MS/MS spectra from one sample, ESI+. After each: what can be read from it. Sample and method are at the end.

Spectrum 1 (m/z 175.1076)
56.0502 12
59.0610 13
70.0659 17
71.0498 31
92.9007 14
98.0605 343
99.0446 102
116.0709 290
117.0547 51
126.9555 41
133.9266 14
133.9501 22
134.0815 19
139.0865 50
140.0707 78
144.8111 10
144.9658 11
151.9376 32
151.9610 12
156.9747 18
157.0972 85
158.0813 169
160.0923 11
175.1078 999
Ion C7H15N2O3+, likely [M+H]+ of C7H14N2O3; structure open. Observed at 185 s.
Fragment ions: 175.1078 = precursor; 158.0813 = C7H12NO3+; 157.0972 = C7H13N2O2+; 140.0707 = C7H10NO2+; 139.0865 = C7H11N2O+; 134.0815 = C5H12NO3+; 117.0547 = C5H9O3+; 116.0709 = C5H10NO2+; 99.0446 = C5H7O2+; 98.0605 = C5H8NO+; 71.0498 = C4H7O+; 70.0659 = C4H8N+

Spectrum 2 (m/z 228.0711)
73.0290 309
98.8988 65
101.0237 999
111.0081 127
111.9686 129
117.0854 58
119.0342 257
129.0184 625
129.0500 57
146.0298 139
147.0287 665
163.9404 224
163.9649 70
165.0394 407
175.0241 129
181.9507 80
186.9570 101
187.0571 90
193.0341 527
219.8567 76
Ion C6H14NO8+, likely [M+NH4]+ of C6H10O8; structure open. Observed at 227 s.
Ranked candidates for C6H10O8 [M+NH4]+: 5-formyloxy-2,3,4,5-tetrahydroxypentanoic acid, O=COC(O)C(O)C(O)C(O)C(=O)O (0.14); Mucic acid, O=C(O)C(O)C(O)C(O)C(O)C(=O)O (0.05); other (0.81)
Fragment ions: 193.0341 = C6H9O7+; 175.0241 = C6H7O6+; 165.0394 = C5H9O6+; 147.0287 = C5H7O5+; 129.0184 = C5H5O4+; 119.0342 = C4H7O4+; 111.0081 = C5H3O3+; 101.0237 = C4H5O3+; 73.0290 = C3H5O2+

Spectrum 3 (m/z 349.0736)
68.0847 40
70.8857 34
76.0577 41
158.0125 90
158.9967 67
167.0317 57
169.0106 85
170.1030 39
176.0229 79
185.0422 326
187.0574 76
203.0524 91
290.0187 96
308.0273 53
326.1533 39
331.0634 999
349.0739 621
Ion C11H18NaO11+, likely [M+Na]+ of C11H18O11; structure open. Observed at 219 s.
Fragment ions: 349.0739 = precursor; 331.0634 = C11H16NaO10+; 203.0524 = C6H12NaO6+; 187.0574 = C6H12NaO5+; 185.0422 = C6H10NaO5+; 169.0106 = C5H6NaO5+; 167.0317 = C6H8NaO4+

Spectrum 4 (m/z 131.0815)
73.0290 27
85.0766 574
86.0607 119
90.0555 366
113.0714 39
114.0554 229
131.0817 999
The ion is C5H11N2O2+. Observed at 208 s.
Fragment ions: 131.0817 = precursor; 114.0554 = C5H8NO2+; 113.0714 = C5H9N2O+; 90.0555 = C3H8NO2+; 86.0607 = C4H8NO+; 85.0766 = C4H9N2+; 73.0290 = C3H5O2+

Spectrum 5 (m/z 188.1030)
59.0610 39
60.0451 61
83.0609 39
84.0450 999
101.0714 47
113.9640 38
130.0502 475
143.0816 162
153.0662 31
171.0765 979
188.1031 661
Ion C7H14N3O3+, likely [M+H]+ of C7H13N3O3; structure open. Class: Carboxylic acids and derivatives. Observed at 197 s.
Ranked candidates for C7H13N3O3 [M+H]+: CC(=N)NC(=O)CCC(N)C(=O)O (in silico) (0.13); CC(=O)NC(CCC(=N)N)C(=O)O (in silico) (0.05); 5-amino-2-(1-aminoethylideneamino)-5-oxopentanoic acid, CC(N)=NC(CCC(N)=O)C(=O)O (0.05); other (0.77)
Fragment ions: 188.1031 = precursor; 171.0765 = C7H11N2O3+; 143.0816 = C6H11N2O2+; 130.0502 = C5H8NO3+; 101.0714 = C4H9N2O+; 84.0450 = C4H6NO+; 60.0451 = C2H6NO+

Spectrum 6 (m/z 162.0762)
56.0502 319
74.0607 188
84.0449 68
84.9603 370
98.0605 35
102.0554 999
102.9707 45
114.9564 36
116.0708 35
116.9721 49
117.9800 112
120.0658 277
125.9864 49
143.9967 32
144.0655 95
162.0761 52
Ion C6H12NO4+, likely [M+H]+ of C6H11NO4; structure open. Observed at 210 s.
Ranked candidates for C6H11NO4 [M+H]+: N-acetyl-threonine, CC(=O)NC(C(=O)O)C(C)O (0.15); O-acetyl-threonine, CC(=O)OC(C)C(N)C(=O)O (0.05); other (0.80)
Fragment ions: 162.0761 = precursor; 144.0655 = C6H10NO3+; 120.0658 = C4H10NO3+; 102.0554 = C4H8NO2+; 84.0449 = C4H6NO+; 74.0607 = C3H8NO+; 56.0502 = C3H6N+

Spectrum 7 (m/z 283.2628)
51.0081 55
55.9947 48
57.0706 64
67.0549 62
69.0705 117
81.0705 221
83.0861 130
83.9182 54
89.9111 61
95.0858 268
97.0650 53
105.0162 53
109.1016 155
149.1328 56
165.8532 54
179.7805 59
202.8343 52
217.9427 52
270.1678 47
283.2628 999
The ion is C18H35O2+. Observed at 216 s.
Fragment ions: 283.2628 = precursor; 149.1328 = C11H17+; 109.1016 = C8H13+; 97.0650 = C6H9O+; 95.0858 = C7H11+; 83.0861 = C6H11+; 81.0705 = C6H9+; 69.0705 = C5H9+; 67.0549 = C5H7+; 57.0706 = C4H9+

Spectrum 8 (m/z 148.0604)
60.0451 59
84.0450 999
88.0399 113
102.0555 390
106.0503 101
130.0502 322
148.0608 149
The ion is C5H10NO4+. May be an in-source fragment. Observed at 196 s.
Fragment ions: 148.0608 = precursor; 130.0502 = C5H8NO3+; 106.0503 = C3H8NO3+; 102.0555 = C4H8NO2+; 88.0399 = C3H6NO2+; 84.0450 = C4H6NO+; 60.0451 = C2H6NO+

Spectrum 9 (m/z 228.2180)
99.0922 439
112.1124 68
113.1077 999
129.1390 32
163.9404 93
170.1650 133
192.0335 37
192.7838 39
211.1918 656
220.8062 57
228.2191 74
Ion C11H26N5+, likely [M+H]+ of C11H25N5; structure open. Observed at 178 s.
Fragment ions: 228.2191 = precursor; 211.1918 = C11H23N4+; 170.1650 = C9H20N3+; 113.1077 = C6H13N2+; 112.1124 = C7H14N+; 99.0922 = C5H11N2+

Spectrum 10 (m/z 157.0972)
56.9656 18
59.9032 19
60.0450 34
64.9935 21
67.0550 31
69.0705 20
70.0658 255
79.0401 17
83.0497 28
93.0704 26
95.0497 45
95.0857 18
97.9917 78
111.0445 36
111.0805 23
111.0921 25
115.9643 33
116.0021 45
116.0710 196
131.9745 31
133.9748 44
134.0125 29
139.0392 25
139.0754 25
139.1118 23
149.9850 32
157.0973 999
The ion is C7H13N2O2+. Observed at 225 s.
Fragment ions: 157.0973 = precursor; 116.0710 = C5H10NO2+; 111.0921 = C6H11N2+; 111.0445 = C6H7O2+; 95.0497 = C6H7O+; 83.0497 = C5H7O+; 70.0658 = C4H8N+; 69.0705 = C5H9+; 67.0550 = C5H7+; 60.0450 = C2H6NO+

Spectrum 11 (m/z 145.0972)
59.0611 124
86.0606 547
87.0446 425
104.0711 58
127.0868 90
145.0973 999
Ion C6H13N2O2+, likely [M+H]+ of C6H12N2O2; structure open. Observed at 189 s.
Ranked candidates for C6H12N2O2 [M+H]+: CC(N)=NCCCC(=O)O (in silico) (0.12); other (0.88)
Fragment ions: 145.0973 = precursor; 127.0868 = C6H11N2O+; 104.0711 = C4H10NO2+; 87.0446 = C4H7O2+; 86.0606 = C4H8NO+; 59.0611 = C2H7N2+

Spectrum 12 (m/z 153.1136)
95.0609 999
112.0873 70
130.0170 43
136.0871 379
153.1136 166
Ion C7H13N4+, likely [M+H]+ of C7H12N4; structure open. Observed at 172 s.
Ranked candidates for C7H12N4 [M+H]+: N'-[2-(1H-imidazol-5-yl)ethyl]ethanimidamide, CC(N)=NCCc1cnc[nH]1 (0.21); other (0.79)
Fragment ions: 153.1136 = precursor; 136.0871 = C7H10N3+; 112.0873 = C5H10N3+; 95.0609 = C5H7N2+

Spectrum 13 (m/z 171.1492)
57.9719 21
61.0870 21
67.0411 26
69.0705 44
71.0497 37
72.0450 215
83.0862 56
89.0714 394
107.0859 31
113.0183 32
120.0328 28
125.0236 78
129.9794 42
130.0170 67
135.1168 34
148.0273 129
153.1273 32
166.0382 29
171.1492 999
Ion C9H19N2O+, likely [M+H]+ of C9H18N2O; structure open. Observed at 228 s.
Ranked candidates for C9H18N2O [M+H]+: 3-Cyclohexyl-1,1-dimethylurea, CN(C)C(=O)NC1CCCCC1 (0.11); other (0.89)
Fragment ions: 171.1492 = precursor; 107.0859 = C8H11+; 89.0714 = C3H9N2O+; 83.0862 = C6H11+; 72.0450 = C3H6NO+; 71.0497 = C4H7O+; 69.0705 = C5H9+

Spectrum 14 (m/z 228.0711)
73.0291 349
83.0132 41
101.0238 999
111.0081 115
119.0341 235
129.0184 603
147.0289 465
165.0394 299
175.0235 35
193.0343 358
Ion C6H14NO8+, likely [M+NH4]+ of C6H10O8; structure open. Observed at 213 s.
Ranked candidates for C6H10O8 [M+NH4]+: 5-formyloxy-2,3,4,5-tetrahydroxypentanoic acid, O=COC(O)C(O)C(O)C(O)C(=O)O (0.39); Mucic acid, O=C(O)C(O)C(O)C(O)C(O)C(=O)O (0.08); 3,4,5,5,6-pentahydroxyoxane-2-carboxylic acid, O=C(O)C1OC(O)C(O)(O)C(O)C1O (0.06); 3,3,4,5,6-pentahydroxyoxane-2-carboxylic acid, O=C(O)C1OC(O)C(O)C(O)C1(O)O (0.03); other (0.44)
Fragment ions: 193.0343 = C6H9O7+; 165.0394 = C5H9O6+; 147.0289 = C5H7O5+; 129.0184 = C5H5O4+; 119.0341 = C4H7O4+; 111.0081 = C5H3O3+; 101.0238 = C4H5O3+; 83.0132 = C4H3O2+; 73.0291 = C3H5O2+

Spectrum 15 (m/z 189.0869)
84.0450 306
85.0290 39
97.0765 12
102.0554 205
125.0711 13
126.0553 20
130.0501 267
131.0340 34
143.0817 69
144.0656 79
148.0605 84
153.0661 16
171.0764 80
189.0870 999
Ion C7H13N2O4+, likely [M+H]+ of C7H12N2O4; structure open. Observed at 209 s.
Ranked candidates for C7H12N2O4 [M+H]+: 2-(1-aminoethylideneamino)pentanedioic acid, CC(N)=NC(CCC(=O)O)C(=O)O (0.44); 2-(ethyldiazenyl)pentanedioic acid, CCN=NC(CCC(=O)O)C(=O)O (0.06); 2-(methyliminomethylamino)pentanedioic acid, CN=CNC(CCC(=O)O)C(=O)O (0.05); other (0.45)
Fragment ions: 189.0870 = precursor; 171.0764 = C7H11N2O3+; 153.0661 = C7H9N2O2+; 148.0605 = C5H10NO4+; 144.0656 = C6H10NO3+; 143.0817 = C6H11N2O2+; 131.0340 = C5H7O4+; 130.0501 = C5H8NO3+; 126.0553 = C6H8NO2+; 125.0711 = C6H9N2O+; 102.0554 = C4H8NO2+; 85.0290 = C4H5O2+; 84.0450 = C4H6NO+

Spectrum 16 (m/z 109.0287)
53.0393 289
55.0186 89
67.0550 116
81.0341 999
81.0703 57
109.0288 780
The ion is C6H5O2+. Observed at 193 s.
Ranked candidates: 1,4-benzoquinone, O=C1C=CC(=O)C=C1 as [M+H]+ (0.27); 5-Hydroxymethyl-2-furancarboxaldehyde, O=Cc1ccc(CO)o1 as [M+H-H2O]+ (0.10); 1,2-Benzoquinone, O=C1C=CC=CC1=O as [M+H]+ (0.06); other (0.57)
Fragment ions: 109.0288 = precursor; 81.0341 = C5H5O+; 55.0186 = C3H3O+; 53.0393 = C4H5+

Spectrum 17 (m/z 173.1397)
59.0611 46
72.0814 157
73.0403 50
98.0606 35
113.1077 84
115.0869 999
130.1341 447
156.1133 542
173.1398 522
Ion C7H17N4O+, likely [M+H]+ of C7H16N4O; structure open. Observed at 194 s.
Fragment ions: 173.1398 = precursor; 156.1133 = C7H14N3O+; 130.1341 = C6H16N3+; 115.0869 = C5H11N2O+; 113.1077 = C6H13N2+; 73.0403 = C2H5N2O+; 72.0814 = C4H10N+; 59.0611 = C2H7N2+

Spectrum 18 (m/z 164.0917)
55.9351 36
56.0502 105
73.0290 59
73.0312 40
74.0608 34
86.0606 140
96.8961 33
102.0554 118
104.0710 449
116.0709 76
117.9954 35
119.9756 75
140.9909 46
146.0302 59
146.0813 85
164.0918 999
Ion C6H14NO4+, likely [M+H]+ of C6H13NO4; structure open. Class: Carboxylic acids and derivatives. Observed at 182 s.
Ranked candidates for C6H13NO4 [M+H]+: 3-(2,3-dihydroxypropylamino)propanoic acid, O=C(O)CCNCC(O)CO (0.10); other (0.90)
Fragment ions: 164.0918 = precursor; 146.0813 = C6H12NO3+; 116.0709 = C5H10NO2+; 104.0710 = C4H10NO2+; 102.0554 = C4H8NO2+; 86.0606 = C4H8NO+; 74.0608 = C3H8NO+; 73.0290 = C3H5O2+; 56.0502 = C3H6N+

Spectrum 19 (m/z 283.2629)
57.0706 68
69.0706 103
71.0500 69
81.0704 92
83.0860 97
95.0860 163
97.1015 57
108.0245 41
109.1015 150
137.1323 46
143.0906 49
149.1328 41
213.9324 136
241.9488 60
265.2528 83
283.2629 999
The ion is C18H35O2+. Observed at 229 s.
Ranked candidates for C18H34O2 [M+H]+: octadecane-2,5-dione, CCCCCCCCCCCCCC(=O)CCC(C)=O (0.09); octadecane-2,3-dione, CCCCCCCCCCCCCCCC(=O)C(C)=O (0.06); octadecane-2,15-dione, CCCC(=O)CCCCCCCCCCCCC(C)=O (0.05); other (0.80)
Fragment ions: 283.2629 = precursor; 265.2528 = C18H33O+; 149.1328 = C11H17+; 137.1323 = C10H17+; 109.1015 = C8H13+; 97.1015 = C7H13+; 95.0860 = C7H11+; 83.0860 = C6H11+; 81.0704 = C6H9+; 71.0500 = C4H7O+; 69.0706 = C5H9+; 57.0706 = C4H9+

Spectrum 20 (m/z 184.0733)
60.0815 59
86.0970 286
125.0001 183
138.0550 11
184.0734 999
The ion is C5H15NO4P+. Observed at 210 s.
Fragment ions: 184.0734 = precursor; 125.0001 = C2H6O4P+; 86.0970 = C5H12N+; 60.0815 = C3H10N+

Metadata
Source: Gossypium
Acquired on: Q Exactive
Preparation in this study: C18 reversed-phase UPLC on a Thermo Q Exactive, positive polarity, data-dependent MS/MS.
Run details: material: cotton leaves; method: C18 reversed phase UPLC, positive mode, Q Exactive
Dataset: Massive Cotton pos gutcontent faeces
Repository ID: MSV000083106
